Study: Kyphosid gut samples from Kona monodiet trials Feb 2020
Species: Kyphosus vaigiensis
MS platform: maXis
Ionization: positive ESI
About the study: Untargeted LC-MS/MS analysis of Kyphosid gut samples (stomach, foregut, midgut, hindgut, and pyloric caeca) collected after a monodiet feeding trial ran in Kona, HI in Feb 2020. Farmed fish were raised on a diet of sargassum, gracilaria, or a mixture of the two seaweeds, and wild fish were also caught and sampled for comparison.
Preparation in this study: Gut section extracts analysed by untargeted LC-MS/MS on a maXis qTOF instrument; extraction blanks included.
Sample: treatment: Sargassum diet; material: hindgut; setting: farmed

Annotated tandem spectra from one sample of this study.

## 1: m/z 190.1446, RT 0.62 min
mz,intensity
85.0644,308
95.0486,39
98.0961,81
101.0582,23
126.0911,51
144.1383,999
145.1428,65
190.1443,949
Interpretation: Likely formula C9H19NO3 ([M+H]+, ion C9H20NO3+). Confidence 0.78.
Peak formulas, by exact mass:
85.0644 = C5H9O+ loss of C4H11NO2
98.0961 = C6H12N+ loss of C3H8O3
126.0911 = C7H12NO+ loss of C2H8O2
144.1383 = C8H18NO+ loss of CH2O2
190.1443 = precursor

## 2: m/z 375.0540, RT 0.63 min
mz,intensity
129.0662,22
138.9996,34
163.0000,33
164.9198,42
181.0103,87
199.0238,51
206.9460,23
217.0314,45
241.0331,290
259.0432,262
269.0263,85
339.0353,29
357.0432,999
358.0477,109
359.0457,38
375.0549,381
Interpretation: Likely formula C12H16O12 ([M+Na]+, ion C12H16NaO12+). Confidence 0.98.
Peak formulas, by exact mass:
181.0103 = C6H6NaO5+ loss of C6H10O7
199.0238 = C8H7O6+ loss of C4H9NaO6
217.0314 = C6H10NaO7+ loss of C6H6O5
241.0331 = C10H9O7+ loss of C2H7NaO5
269.0263 = C9H10NaO8+ loss of C3H6O4
357.0432 = C12H14NaO11+ loss of H2O
375.0549 = precursor
Candidates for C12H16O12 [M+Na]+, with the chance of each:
0.38 Oligouronides, O=C(O)C1=CC(O)C(O)C(OC2C(C(=O)O)OC(O)C(O)C2O)O1
0.08 O=C1OC(C(O)COC(=O)C2OC(O)C(O)C(O)C2O)C(O)=C1O
0.54 not listed

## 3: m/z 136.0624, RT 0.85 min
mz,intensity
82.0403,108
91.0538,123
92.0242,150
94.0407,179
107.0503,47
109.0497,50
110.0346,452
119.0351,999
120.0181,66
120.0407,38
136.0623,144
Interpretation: Composition C5H6N5+; not identified further. Class: Imidazopyrimidines. Confidence 1.00.
Peak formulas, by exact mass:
82.0403 = C3H4N3+ loss of C2H2N2
92.0242 = C4H2N3+ loss of CH4N2
94.0407 = C4H4N3+ loss of CH2N2
119.0351 = C5H3N4+ loss of NH3
136.0623 = precursor

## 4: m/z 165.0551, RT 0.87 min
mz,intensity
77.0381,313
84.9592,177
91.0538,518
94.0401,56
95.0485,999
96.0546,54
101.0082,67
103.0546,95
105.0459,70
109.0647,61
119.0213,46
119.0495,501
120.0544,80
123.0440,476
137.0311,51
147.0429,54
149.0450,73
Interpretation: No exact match. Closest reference: Tropic acid, O=C(O)C(CO)c1ccccc1 ([M+H-H2O]+ 149.0597), shifted by +15.9949 (+O). That gives C9H9O3+. Treat the relationship as a lead only.
Peak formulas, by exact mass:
77.0381 = C6H5+ loss of C3H4O3
91.0538 = C7H7+ loss of C2H2O3
95.0485 = C6H7O+ loss of C3H2O2
103.0546 = C8H7+ loss of CH2O3
109.0647 = C7H9O+ loss of C2O2
119.0495 = C8H7O+ loss of CH2O2
123.0440 = C7H7O2+ loss of C2H2O

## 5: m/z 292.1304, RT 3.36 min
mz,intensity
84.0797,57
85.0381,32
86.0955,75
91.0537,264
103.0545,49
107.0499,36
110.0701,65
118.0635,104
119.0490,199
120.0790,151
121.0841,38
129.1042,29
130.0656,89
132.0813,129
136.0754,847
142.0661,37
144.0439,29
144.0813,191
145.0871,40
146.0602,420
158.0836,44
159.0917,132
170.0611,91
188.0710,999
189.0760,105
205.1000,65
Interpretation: Composition C14H18N3O4+; not identified further. Class: Carboxylic acids and derivatives. Confidence 0.99.
Peak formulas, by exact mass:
86.0955 = C5H12N+
91.0537 = C7H7+
103.0545 = C8H7+ loss of C6H11N3O4
119.0490 = C8H7O+ loss of C6H11N3O3
130.0656 = C9H8N+ loss of C5H10N2O4
132.0813 = C9H10N+ loss of C5H8N2O4
136.0754 = C8H10NO+ loss of C6H8N2O3
144.0813 = C10H10N+ loss of C4H8N2O4
146.0602 = C9H8NO+ loss of C5H10N2O3
159.0917 = C10H11N2+ loss of C4H7NO4
188.0710 = C11H10NO2+ loss of C3H8N2O2
Candidates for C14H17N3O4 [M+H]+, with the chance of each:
0.30 NC(CO)C(=O)NC(Cc1c[nH]c2ccccc12)C(=O)O
0.03 Trp-Ser, NC(Cc1c[nH]c2ccccc12)C(=O)NC(CO)C(=O)O
0.67 not listed

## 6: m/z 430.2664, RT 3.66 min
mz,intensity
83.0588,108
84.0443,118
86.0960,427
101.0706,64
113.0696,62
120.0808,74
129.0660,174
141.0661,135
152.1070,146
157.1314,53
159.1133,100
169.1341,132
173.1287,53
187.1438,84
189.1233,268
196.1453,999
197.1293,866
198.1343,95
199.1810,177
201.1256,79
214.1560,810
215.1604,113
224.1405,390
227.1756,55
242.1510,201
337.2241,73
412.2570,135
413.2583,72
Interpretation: Likely formula C19H35N5O6 ([M+H]+, ion C19H36N5O6+). Confidence 0.97.
Peak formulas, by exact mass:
84.0443 = C4H6NO+
86.0960 = C5H12N+
101.0706 = C4H9N2O+
120.0808 = C8H10N+
129.0660 = C5H9N2O2+
141.0661 = C6H9N2O2+
152.1070 = C9H14NO+
159.1133 = C7H15N2O2+
169.1341 = C9H17N2O+
173.1287 = C8H17N2O2+
187.1438 = C9H19N2O2+
189.1233 = C8H17N2O3+
197.1293 = C10H17N2O2+
199.1810 = C11H23N2O+
224.1405 = C13H20O3+•
227.1756 = C12H23N2O2+
337.2241 = C17H29N4O3+ loss of C2H7NO3
412.2570 = C19H34N5O5+ loss of H2O
Candidates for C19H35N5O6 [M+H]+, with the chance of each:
0.15 CC(C)CC(NC(=O)C(N)CCC(N)=O)C(=O)NC(CC(C)C)C(=O)NCC(=O)O
0.85 not listed

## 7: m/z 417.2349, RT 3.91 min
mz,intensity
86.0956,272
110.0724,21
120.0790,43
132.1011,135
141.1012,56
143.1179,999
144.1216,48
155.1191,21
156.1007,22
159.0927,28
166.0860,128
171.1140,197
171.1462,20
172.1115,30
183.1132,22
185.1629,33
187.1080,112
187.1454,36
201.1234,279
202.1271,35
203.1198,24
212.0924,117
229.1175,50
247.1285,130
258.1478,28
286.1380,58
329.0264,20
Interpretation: Likely formula C18H32N4O7 ([M+H]+, ion C18H33N4O7+). Class: Polypeptides. Confidence 0.98.
Peak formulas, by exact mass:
86.0956 = C5H12N+
132.1011 = C6H14NO2+
141.1012 = C7H13N2O+
143.1179 = C7H15N2O+
166.0860 = C9H12NO2+
187.1080 = C8H15N2O3+
201.1234 = C9H17N2O3+
212.0924 = C10H14NO4+
229.1175 = C10H17N2O4+ loss of C8H16N2O3
247.1285 = C10H19N2O5+ loss of C8H14N2O2
286.1380 = C12H20N3O5+ loss of C6H13NO2

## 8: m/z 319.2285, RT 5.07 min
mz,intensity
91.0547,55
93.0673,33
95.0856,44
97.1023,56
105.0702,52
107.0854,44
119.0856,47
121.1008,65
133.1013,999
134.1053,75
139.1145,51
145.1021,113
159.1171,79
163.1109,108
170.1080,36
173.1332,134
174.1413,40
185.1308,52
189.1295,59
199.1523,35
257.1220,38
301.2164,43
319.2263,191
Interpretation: Composition C20H31O3+; not identified further. Confidence 1.00.
Peak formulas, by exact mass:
91.0547 = C7H7+
95.0856 = C7H11+
105.0702 = C8H9+
107.0854 = C8H11+
119.0856 = C9H11+
121.1008 = C9H13+ loss of C11H18O3
133.1013 = C10H13+ loss of C10H18O3
159.1171 = C12H15+ loss of C8H16O3
163.1109 = C11H15O+ loss of C9H16O2
173.1332 = C13H17+ loss of C7H14O3
301.2164 = C20H29O2+ loss of H2O
319.2263 = precursor

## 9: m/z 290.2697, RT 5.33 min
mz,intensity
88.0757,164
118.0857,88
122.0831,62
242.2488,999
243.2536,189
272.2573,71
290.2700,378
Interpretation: Likely formula C16H35NO3 ([M+H]+, ion C16H36NO3+). Class: Organonitrogen compounds. Confidence 0.81.
Peak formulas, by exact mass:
88.0757 = C4H10NO+
118.0857 = C5H12NO2+ loss of C11H24O
242.2488 = C15H32NO+ loss of CH4O2
272.2573 = C16H34NO2+ loss of H2O
290.2700 = precursor
Candidates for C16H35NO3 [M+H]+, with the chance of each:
0.46 N,N-bis(2-hydroxyethyl)dodecan-1-amine oxide, CCCCCCCCCCCC[N+]([O-])(CCO)CCO
0.54 not listed

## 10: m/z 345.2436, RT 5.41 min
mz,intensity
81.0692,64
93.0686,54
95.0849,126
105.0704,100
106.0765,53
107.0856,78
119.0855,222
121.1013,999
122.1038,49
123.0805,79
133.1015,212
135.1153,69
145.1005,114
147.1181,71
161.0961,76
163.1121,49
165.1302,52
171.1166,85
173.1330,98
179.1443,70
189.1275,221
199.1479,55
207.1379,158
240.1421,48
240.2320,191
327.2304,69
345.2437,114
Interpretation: Composition C22H33O3+; not identified further. Confidence 0.99.
Peak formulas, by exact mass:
81.0692 = C6H9+
95.0849 = C7H11+
105.0704 = C8H9+
107.0856 = C8H11+
119.0855 = C9H11+
121.1013 = C9H13+
123.0805 = C8H11O+
133.1015 = C10H13+
145.1005 = C11H13+
161.0961 = C11H13O+ loss of C11H20O2
163.1121 = C11H15O+ loss of C11H18O2
171.1166 = C13H15+ loss of C9H18O3
173.1330 = C13H17+ loss of C9H16O3
189.1275 = C13H17O+ loss of C9H16O2
199.1479 = C15H19+ loss of C7H14O3
207.1379 = C13H19O2+ loss of C9H14O
327.2304 = C22H31O2+ loss of H2O
345.2437 = precursor

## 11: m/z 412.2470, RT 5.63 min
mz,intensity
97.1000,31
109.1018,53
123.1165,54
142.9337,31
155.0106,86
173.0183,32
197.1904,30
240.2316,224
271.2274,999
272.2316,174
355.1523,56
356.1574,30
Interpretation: Fragments are those of a lysophosphatidylethanolamine. Mass fits LPE 13:0, C18H38NO7P, as [M+H]+.
Peak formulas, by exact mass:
109.1018 = C8H13+
123.1165 = C9H15+
155.0106 = C3H8O5P+
240.2316 = C15H30NO+ loss of C3H9O6P
271.2274 = C16H31O3+ loss of C2H8NO4P

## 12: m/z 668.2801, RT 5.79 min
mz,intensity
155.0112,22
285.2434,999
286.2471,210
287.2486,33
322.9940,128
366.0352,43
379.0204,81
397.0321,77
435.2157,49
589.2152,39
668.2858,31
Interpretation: No annotation.

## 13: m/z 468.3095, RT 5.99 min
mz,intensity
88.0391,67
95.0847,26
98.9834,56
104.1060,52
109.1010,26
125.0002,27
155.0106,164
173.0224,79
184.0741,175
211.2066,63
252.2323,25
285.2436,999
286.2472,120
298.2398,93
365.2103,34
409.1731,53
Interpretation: Composition C22H47NO7P+; not identified further. Class: Glycerophospholipids. Confidence 0.93.
Peak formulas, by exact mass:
88.0391 = C3H6NO2+
98.9834 = H4O4P+
104.1060 = C5H14NO+
155.0106 = C3H8O5P+
184.0741 = C5H15NO4P+
285.2436 = C17H33O3+ loss of C5H14NO4P

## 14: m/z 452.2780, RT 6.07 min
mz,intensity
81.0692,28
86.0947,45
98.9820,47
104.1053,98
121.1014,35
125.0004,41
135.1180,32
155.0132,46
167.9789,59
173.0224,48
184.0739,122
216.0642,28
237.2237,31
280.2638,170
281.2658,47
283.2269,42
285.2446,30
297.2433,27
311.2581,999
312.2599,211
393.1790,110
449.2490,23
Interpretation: Composition C21H43NO7P+; not identified further. Class: Glycerophospholipids. Confidence 0.99.
Peak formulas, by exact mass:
125.0004 = C2H6O4P+
184.0739 = C5H15NO4P+
280.2638 = C18H34NO+ loss of C3H9O6P
283.2269 = C17H31O3+ loss of C4H12NO4P
311.2581 = C19H35O3+ loss of C2H8NO4P

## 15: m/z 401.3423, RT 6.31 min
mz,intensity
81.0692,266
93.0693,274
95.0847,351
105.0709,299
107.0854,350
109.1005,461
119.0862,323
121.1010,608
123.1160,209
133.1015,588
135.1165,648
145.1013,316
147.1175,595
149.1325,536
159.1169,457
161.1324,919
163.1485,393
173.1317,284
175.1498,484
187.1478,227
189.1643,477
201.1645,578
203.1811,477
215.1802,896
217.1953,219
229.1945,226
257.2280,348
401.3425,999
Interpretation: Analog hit: 26-Hydroxycholesterol | CC(CO)CCCC(C)C1CCC2C3CC=C4CC(O)CCC4(C)C3CCC12C | [M+H-H2O]+ | delta +15.9949 | +O. Ion formula C27H45O2+. Most simply an extra oxygen (hydroxylated or oxidized form), position undetermined.
Peak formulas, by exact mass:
95.0847 = C7H11+
107.0854 = C8H11+
109.1005 = C8H13+
119.0862 = C9H11+
121.1010 = C9H13+
123.1160 = C9H15+
133.1015 = C10H13+
135.1165 = C10H15+
145.1013 = C11H13+
147.1175 = C11H15+
149.1325 = C11H17+
159.1169 = C12H15+
161.1324 = C12H17+
163.1485 = C12H19+
173.1317 = C13H17+
187.1478 = C14H19+
189.1643 = C14H21+
201.1645 = C15H21+
215.1802 = C16H23+ loss of C11H22O2
217.1953 = C16H25+ loss of C11H20O2
229.1945 = C17H25+ loss of C10H20O2
401.3425 = precursor

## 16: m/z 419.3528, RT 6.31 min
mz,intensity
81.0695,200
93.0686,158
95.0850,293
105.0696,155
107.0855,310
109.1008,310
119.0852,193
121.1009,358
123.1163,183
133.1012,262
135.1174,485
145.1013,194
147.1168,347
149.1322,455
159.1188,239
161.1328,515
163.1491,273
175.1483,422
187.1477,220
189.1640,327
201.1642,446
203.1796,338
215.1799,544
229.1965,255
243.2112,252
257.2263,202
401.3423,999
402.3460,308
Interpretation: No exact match. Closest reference: 5beta-Cholestane-3alpha,7alpha,26-triol, CC(CO)CCCC(C)C1CCC2C3C(O)CC4CC(O)CCC4(C)C3CCC12C ([M+H-H2O]+ 403.3571), shifted by +15.9949 (+O). That gives C27H47O3+. Probably an extra oxygen (hydroxylated or oxidized form); the site is not known. The scaffold is a hypothesis.
Peak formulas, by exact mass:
95.0850 = C7H11+
105.0696 = C8H9+
107.0855 = C8H11+
109.1008 = C8H13+
119.0852 = C9H11+
121.1009 = C9H13+
123.1163 = C9H15+
133.1012 = C10H13+
135.1174 = C10H15+
145.1013 = C11H13+
147.1168 = C11H15+
149.1322 = C11H17+
161.1328 = C12H17+
175.1483 = C13H19+
187.1477 = C14H19+
189.1640 = C14H21+
201.1642 = C15H21+
203.1796 = C15H23+
215.1799 = C16H23+
243.2112 = C18H27+ loss of C9H20O3
257.2263 = C19H29+ loss of C8H18O3
401.3423 = C27H45O2+ loss of H2O

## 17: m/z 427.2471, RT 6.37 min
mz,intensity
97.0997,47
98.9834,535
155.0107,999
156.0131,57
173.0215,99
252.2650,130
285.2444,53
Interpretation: Likely formula C19H39O8P ([M+H]+, ion C19H40O8P+). Class: Glycerophospholipids. Confidence 0.95.
Peak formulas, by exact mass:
98.9834 = H4O4P+
155.0107 = C3H8O5P+
173.0215 = C3H10O6P+

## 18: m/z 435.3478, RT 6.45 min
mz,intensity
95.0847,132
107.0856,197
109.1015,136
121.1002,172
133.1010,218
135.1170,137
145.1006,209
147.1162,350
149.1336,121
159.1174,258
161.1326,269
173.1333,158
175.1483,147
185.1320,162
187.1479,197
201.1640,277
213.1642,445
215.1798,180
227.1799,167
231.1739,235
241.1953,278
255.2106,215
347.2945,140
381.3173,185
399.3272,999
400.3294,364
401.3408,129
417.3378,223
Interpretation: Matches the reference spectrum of Latimerol. Formula C27H48O5, ion [M+H-H2O]+, structure CC(CCCC(CO)CO)C1CCC2C3C(O)CC4CC(O)CCC4(C)C3CC(O)C12C. The spectrum does not separate it from 5beta-Bufol (CC(CCCC(C)(O)CO)C1CCC2C3C(O)CC4CC(O)CCC4(C)C3CC(O)C12C).
Peak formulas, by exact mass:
95.0847 = C7H11+
107.0856 = C8H11+
109.1015 = C8H13+
121.1002 = C9H13+
133.1010 = C10H13+
135.1170 = C10H15+
145.1006 = C11H13+
147.1162 = C11H15+
159.1174 = C12H15+
161.1326 = C12H17+
173.1333 = C13H17+
175.1483 = C13H19+
185.1320 = C14H17+
187.1479 = C14H19+
201.1640 = C15H21+
213.1642 = C16H21+
215.1798 = C16H23+
227.1799 = C17H23+
231.1739 = C16H23O+
399.3272 = C27H43O2+ loss of 2 H2O
417.3378 = C27H45O3+ loss of H2O

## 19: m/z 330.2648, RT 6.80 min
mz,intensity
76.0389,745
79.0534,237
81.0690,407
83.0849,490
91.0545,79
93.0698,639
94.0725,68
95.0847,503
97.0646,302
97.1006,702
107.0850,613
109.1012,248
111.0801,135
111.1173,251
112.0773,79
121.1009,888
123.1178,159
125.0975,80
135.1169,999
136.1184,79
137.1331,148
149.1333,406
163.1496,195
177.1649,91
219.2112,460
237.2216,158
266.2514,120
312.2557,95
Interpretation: Likely formula C18H35NO4 ([M+H]+, ion C18H36NO4+). Class: Carboxylic acids and derivatives. Confidence 0.99.
Peak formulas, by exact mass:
76.0389 = C2H6NO2+
79.0534 = C6H7+
81.0690 = C6H9+
83.0849 = C6H11+
91.0545 = C7H7+
93.0698 = C7H9+
95.0847 = C7H11+
97.0646 = C6H9O+
97.1006 = C7H13+
107.0850 = C8H11+
109.1012 = C8H13+
111.0801 = C7H11O+
111.1173 = C8H15+
121.1009 = C9H13+
135.1169 = C10H15+ loss of C8H21NO4
137.1331 = C10H17+ loss of C8H19NO4
149.1333 = C11H17+ loss of C7H19NO4
219.2112 = C16H27+ loss of C2H9NO4
237.2216 = C16H29O+ loss of C2H7NO3
Candidates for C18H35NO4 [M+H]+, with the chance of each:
0.30 3-hydroxyhexadecanoyl glycine, CCCCCCCCCCCCCC(O)CC(=O)NCC(=O)O
0.03 O=C(O)CNC(=O)CCCCCCCCCCCCCCCO (in silico)
0.67 not listed

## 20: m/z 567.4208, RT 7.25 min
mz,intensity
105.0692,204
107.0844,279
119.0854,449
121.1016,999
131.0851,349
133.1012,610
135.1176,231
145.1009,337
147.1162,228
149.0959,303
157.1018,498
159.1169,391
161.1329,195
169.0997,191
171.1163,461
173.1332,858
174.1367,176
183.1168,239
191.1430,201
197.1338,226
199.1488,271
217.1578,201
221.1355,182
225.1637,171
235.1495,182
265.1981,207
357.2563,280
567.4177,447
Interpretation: Likely formula C40H54O2 ([M+H]+, ion C40H55O2+). Class: Prenol lipids. Confidence 0.91.
Peak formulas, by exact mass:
105.0692 = C8H9+
119.0854 = C9H11+
121.1016 = C9H13+
131.0851 = C10H11+
133.1012 = C10H13+
135.1176 = C10H15+
145.1009 = C11H13+
147.1162 = C11H15+
149.0959 = C10H13O+
157.1018 = C12H13+
159.1169 = C12H15+
161.1329 = C12H17+
171.1163 = C13H15+
173.1332 = C13H17+
183.1168 = C14H15+
191.1430 = C13H19O+
199.1488 = C15H19+
217.1578 = C15H21O+
225.1637 = C17H21+
357.2563 = C27H33+
567.4177 = precursor
Candidates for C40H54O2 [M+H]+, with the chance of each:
0.15 CC(C#CC1=C(C)CC(O)CC1(C)C)=CC=CC(C)=CC=CC=C(C)CCC=C(C)C#CC1=C(C)CC(O)CC1(C)C
0.85 not listed

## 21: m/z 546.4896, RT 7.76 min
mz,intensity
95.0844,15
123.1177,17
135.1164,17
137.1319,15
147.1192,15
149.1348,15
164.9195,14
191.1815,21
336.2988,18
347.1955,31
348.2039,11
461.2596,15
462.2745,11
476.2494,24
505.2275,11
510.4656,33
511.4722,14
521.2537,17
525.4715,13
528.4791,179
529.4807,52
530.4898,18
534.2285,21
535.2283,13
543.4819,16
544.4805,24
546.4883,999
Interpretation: Composition C35H64NO3+; not identified further. Confidence 0.96.
Peak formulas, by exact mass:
123.1177 = C9H15+
135.1164 = C10H15+
137.1319 = C10H17+
510.4656 = C35H60NO+ loss of 2 H2O
528.4791 = C35H62NO2+ loss of H2O
546.4883 = precursor

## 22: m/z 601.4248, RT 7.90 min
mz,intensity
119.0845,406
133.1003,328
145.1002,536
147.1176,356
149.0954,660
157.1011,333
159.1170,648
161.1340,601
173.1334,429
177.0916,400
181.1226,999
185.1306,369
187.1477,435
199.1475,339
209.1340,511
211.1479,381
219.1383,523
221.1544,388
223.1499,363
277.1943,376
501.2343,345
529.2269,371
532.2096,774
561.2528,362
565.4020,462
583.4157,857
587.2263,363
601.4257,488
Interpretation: Composition C40H57O4+; not identified further. Confidence 1.00.
Peak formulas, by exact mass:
119.0845 = C9H11+
133.1003 = C10H13+
145.1002 = C11H13+
147.1176 = C11H15+
149.0954 = C10H13O+
157.1011 = C12H13+
159.1170 = C12H15+
177.0916 = C11H13O2+
181.1226 = C11H17O2+
187.1477 = C14H19+
199.1475 = C15H19+
211.1479 = C16H19+
219.1383 = C14H19O2+
221.1544 = C14H21O2+
277.1943 = C21H25+
565.4020 = C40H53O2+ loss of 2 H2O
583.4157 = C40H55O3+ loss of H2O
601.4257 = precursor
